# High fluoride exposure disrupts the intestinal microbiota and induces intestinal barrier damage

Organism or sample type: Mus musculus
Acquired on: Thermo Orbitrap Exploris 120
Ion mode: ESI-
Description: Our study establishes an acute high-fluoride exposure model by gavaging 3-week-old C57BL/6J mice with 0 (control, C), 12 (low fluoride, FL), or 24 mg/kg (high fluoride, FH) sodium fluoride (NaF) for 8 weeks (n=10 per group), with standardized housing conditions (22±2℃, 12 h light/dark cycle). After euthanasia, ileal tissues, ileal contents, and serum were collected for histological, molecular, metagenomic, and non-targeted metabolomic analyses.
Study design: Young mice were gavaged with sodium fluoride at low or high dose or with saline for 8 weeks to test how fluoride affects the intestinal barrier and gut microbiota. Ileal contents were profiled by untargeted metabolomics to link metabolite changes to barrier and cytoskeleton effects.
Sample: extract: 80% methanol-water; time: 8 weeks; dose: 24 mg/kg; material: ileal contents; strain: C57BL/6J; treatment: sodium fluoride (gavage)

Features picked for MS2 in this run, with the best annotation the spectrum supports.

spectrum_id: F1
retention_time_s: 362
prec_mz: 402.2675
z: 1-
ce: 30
1) 62.9910 ... 0.05 CH3OS-
2) 164.0384 ... 0.41 C5H10NO3S-
3) 280.2666 ... 0.05
4) 294.2801 ... 0.77 C19H36NO-
5) 311.2458 ... 0.18
6) 325.2436 ... 0.06
7) 338.2711 ... 0.23
8) 358.2773 ... 0.05 C20H40NO2S- (loss of CO2)
9) 387.2440 ... 0.25
10) 402.2693 ... 1.00 C21H40NO4S- (precursor)
//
C21H40NO4S-; most likely C21H41NO4S as [M-H]-. No structure assigned. Class: Carboxylic acids and derivatives.
Ranked candidates for C21H41NO4S [M-H]-: 2-(hexadecanoylamino)-4-methylsulfinylbutanoic acid, CCCCCCCCCCCCCCCC(=O)NC(CCS(C)=O)C(=O)O (in silico) 15%; other 85%

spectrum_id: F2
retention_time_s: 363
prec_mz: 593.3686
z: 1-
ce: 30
1) 75.0086 ... 0.16 C2H3O3-
2) 85.0294 ... 0.18 C4H5O2-
3) 99.0086 ... 0.13 C4H3O3-
4) 103.0034 ... 0.09 C3H3O4-
5) 113.0241 ... 1.00 C5H5O3-
6) 117.0190 ... 0.10 C4H5O4-
7) 175.0245 ... 0.32 C6H7O6-
8) 311.2228 ... 0.07 C18H31O4-
9) 417.3363 ... 0.48 C27H45O3-
10) 593.3676 ... 0.83 C33H53O9- (precursor)
//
The ion is C33H53O9-.

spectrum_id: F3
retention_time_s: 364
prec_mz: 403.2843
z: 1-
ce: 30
1) 234.0541 ... 0.01
2) 341.2832 ... 0.01
3) 359.1006 ... 0.01
4) 359.2935 ... 0.01
5) 385.0781 ... 0.05
6) 385.2735 ... 0.24 C25H37O3- (loss of H2O)
7) 403.2843 ... 1.00 C25H39O4- (precursor)
//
C25H39O4-; most likely C25H40O4 as [M-H]-. No structure assigned.

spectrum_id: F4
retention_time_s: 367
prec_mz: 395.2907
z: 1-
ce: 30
1) 70.0299 ... 0.07 C3H4NO-
2) 96.0089 ... 0.05 C4H2NO2-
3) 114.0195 ... 0.30 C4H4NO3-
4) 116.9284 ... 0.04
5) 131.0461 ... 0.21 C4H7N2O3-
6) 152.9953 ... 0.06
7) 280.2639 ... 0.28 C18H34NO-
8) 351.3007 ... 0.08 C21H39N2O2- (loss of CO2)
9) 377.2798 ... 1.00 C22H37N2O3- (loss of H2O)
10) 395.2910 ... 0.57 C22H39N2O4- (precursor)
//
The ion is C22H39N2O4-. Class: Carboxylic acids and derivatives.

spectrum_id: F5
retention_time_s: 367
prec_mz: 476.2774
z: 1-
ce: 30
1) 52.9171 ... 0.01
2) 52.9206 ... 0.04
3) 78.9589 ... 0.07 O3P-
4) 152.9956 ... 0.16 C3H6O5P-
5) 171.0061 ... 0.15 C3H8O6P-
6) 402.2406 ... 0.08 C20H37NO5P- (loss of C3H6O2)
7) 476.2768 ... 1.00 C23H43NO7P- (precursor)
//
The ion is C23H43NO7P-. Class: Glycerophospholipids.

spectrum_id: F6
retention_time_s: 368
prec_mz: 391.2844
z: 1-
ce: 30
1) 80.9650 ... 0.04
2) 100.9333 ... 0.01
3) 111.9295 ... 0.02
4) 202.9286 ... 0.01
5) 255.2326 ... 0.08 C16H31O2-
6) 309.1881 ... 0.03
7) 329.2840 ... 0.01 C23H37O- (loss of CH2O3)
8) 347.2922 ... 0.02
9) 373.2739 ... 0.18 C24H37O3- (loss of H2O)
10) 391.2842 ... 1.00 C24H39O4- (precursor)
//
The ion is C24H39O4-. This ion alone may not settle the call.

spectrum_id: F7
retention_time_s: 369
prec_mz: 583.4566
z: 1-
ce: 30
1) 160.8415 ... 0.02
2) 219.8548 ... 0.04
3) 269.2115 ... 0.20 C16H29O3-
4) 287.2222 ... 0.15 C16H31O4-
5) 303.2337 ... 0.01
6) 313.2376 ... 1.00 C18H33O4-
7) 314.2409 ... 0.02
8) 523.3922 ... 0.02
9) 583.4568 ... 0.60 C34H63O7- (precursor)
//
The ion is C34H63O7-.

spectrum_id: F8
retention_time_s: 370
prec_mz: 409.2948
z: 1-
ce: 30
1) 78.9587 ... 0.04
2) 116.9284 ... 0.04
3) 152.9958 ... 0.22
4) 169.0266 ... 0.03
5) 177.8830 ... 0.03
6) 238.9747 ... 0.03
7) 304.2996 ... 0.03
8) 323.2220 ... 0.05 C19H31O4- (loss of C5H10O)
9) 363.2891 ... 1.00 C23H39O3- (loss of CH2O2)
//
The ion is C24H41O5-.

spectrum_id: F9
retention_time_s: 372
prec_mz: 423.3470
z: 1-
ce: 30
1) 59.0138 ... 0.12 C2H3O2-
2) 78.9590 ... 0.03
3) 100.9333 ... 0.12
4) 101.9335 ... 0.06
5) 116.9287 ... 0.04
6) 209.9997 ... 0.02
7) 363.3260 ... 0.41 C24H43O2- (loss of C2H4O2)
8) 381.2729 ... 0.03
9) 381.3362 ... 1.00 C24H45O3- (loss of C2H2O)
10) 382.3411 ... 0.03
//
The ion is C26H47O4-. Class: Fatty Acyls.

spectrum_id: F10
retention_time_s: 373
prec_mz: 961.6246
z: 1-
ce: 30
1) 100.9337 ... 0.04
2) 114.9339 ... 0.03
3) 116.9282 ... 0.34
4) 117.9285 ... 0.03
5) 196.0372 ... 0.11 C5H11NO5P-
6) 214.0484 ... 0.03
7) 283.2635 ... 1.00 C18H35O2-
8) 284.2660 ... 0.04
9) 480.3082 ... 0.60 C23H47NO7P-
10) 481.3088 ... 0.03
//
The ion is C46H95N2O14P2-. Class: Glycerophospholipids.

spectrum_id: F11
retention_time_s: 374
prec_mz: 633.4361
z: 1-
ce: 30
1) 100.9334 ... 0.09
2) 144.9230 ... 0.07
3) 175.0398 ... 0.47 C10H7O3-
4) 465.3045 ... 0.04
5) 473.3987 ... 0.04 C31H53O3-
6) 541.3885 ... 0.43 C34H53O5- (loss of C3H8O3)
7) 559.3989 ... 0.88 C34H55O6- (loss of C3H6O2)
8) 560.3982 ... 0.09
9) 618.4071 ... 0.09
10) 633.4362 ... 1.00 C37H61O8- (precursor)
//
The ion is C37H61O8-. Class: Cinnamic acids and derivatives.

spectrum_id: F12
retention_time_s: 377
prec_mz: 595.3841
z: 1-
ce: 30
1) 75.0088 ... 0.08 C2H3O3-
2) 85.0292 ... 0.18 C4H5O2-
3) 95.0138 ... 0.07 C5H3O2-
4) 99.0087 ... 0.12 C4H3O3-
5) 103.0036 ... 0.07 C3H3O4-
6) 113.0243 ... 1.00 C5H5O3-
7) 117.0197 ... 0.07 C4H5O4-
8) 175.0242 ... 0.30 C6H7O6-
9) 419.3520 ... 0.60 C27H47O3-
10) 595.3820 ... 0.38 C33H55O9- (precursor)
//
Best ion formula, uncertain: C33H55O9-.
